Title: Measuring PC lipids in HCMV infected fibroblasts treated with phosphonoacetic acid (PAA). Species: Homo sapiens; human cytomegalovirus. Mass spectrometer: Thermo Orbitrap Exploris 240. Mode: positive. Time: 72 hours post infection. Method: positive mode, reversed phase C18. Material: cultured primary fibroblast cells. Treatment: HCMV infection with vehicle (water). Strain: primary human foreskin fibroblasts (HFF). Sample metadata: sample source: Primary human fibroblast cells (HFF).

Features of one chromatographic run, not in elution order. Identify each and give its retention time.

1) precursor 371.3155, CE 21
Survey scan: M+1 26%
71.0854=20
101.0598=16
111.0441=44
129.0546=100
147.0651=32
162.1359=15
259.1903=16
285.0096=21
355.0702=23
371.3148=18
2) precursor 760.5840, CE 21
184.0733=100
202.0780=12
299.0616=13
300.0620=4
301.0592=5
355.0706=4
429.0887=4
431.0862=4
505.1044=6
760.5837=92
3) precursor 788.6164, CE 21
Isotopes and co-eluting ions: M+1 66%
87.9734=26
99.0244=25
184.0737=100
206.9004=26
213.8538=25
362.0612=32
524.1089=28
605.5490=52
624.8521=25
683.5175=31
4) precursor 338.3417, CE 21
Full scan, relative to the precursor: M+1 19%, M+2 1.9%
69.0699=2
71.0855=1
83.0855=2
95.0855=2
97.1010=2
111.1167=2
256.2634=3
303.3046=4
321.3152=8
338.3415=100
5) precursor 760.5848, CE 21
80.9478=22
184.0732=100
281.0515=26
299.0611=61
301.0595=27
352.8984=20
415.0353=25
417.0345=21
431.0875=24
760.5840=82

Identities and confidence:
1 (371.3155): C22H42O4, [M+H]+: Di(2-ethylhexyl) adipate or an isomer (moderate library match). C(CC)CC(CC)COC(=O)CCCCC(=O)OCC(CC)CCCC. Belongs to Lipids and lipid-like molecules > Fatty Acyls. It comes off at 868 s.
Fragment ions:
  71.0854 = C5H11+
  101.0598 = C5H9O2+
  111.0441 = C6H7O2+
  129.0546 = C6H9O3+
  147.0651 = C6H11O4+
  259.1903 = C14H27O4+
  371.3148 = C22H43O4+ (precursor)
2 (760.5840): C42H83NO8P+; most likely C42H82NO8P as [M+H]+. No structure assigned. Class: Glycerophospholipids. It comes off at 1342 s.
Fragment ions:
  184.0733 = C5H15NO4P+
  760.5837 = C42H83NO8P+ (precursor)
3 (788.6164): [M+H]+ of PC 36:1, C44H86NO8P (rule-based lipid annotation). It comes off at 1345 s.
Fragment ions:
  184.0737 = C5H15NO4P+
  605.5490 = C39H73O4+
4 (338.3417): C22H44NO+; most likely C22H43NO as [M+H]+. No structure assigned. Class: Fatty Acyls. It comes off at 1657 s.
Fragment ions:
  69.0699 = C5H9+
  71.0855 = C5H11+
  83.0855 = C6H11+
  95.0855 = C7H11+
  97.1010 = C7H13+
  111.1167 = C8H15+
  256.2634 = C16H34NO+ (C6H10 lost)
  303.3046 = C22H39+ (H2O + NH3 lost)
  321.3152 = C22H41O+ (NH3 lost)
  338.3415 = C22H44NO+ (precursor)
5 (760.5848): Lipid: PC 34:1 (C42H82NO8P, [M+H]+). Only the total of carbons and double bonds is known. It comes off at 873 s.
Fragment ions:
  184.0732 = C5H15NO4P+
  760.5840 = C42H83NO8P+ (precursor)
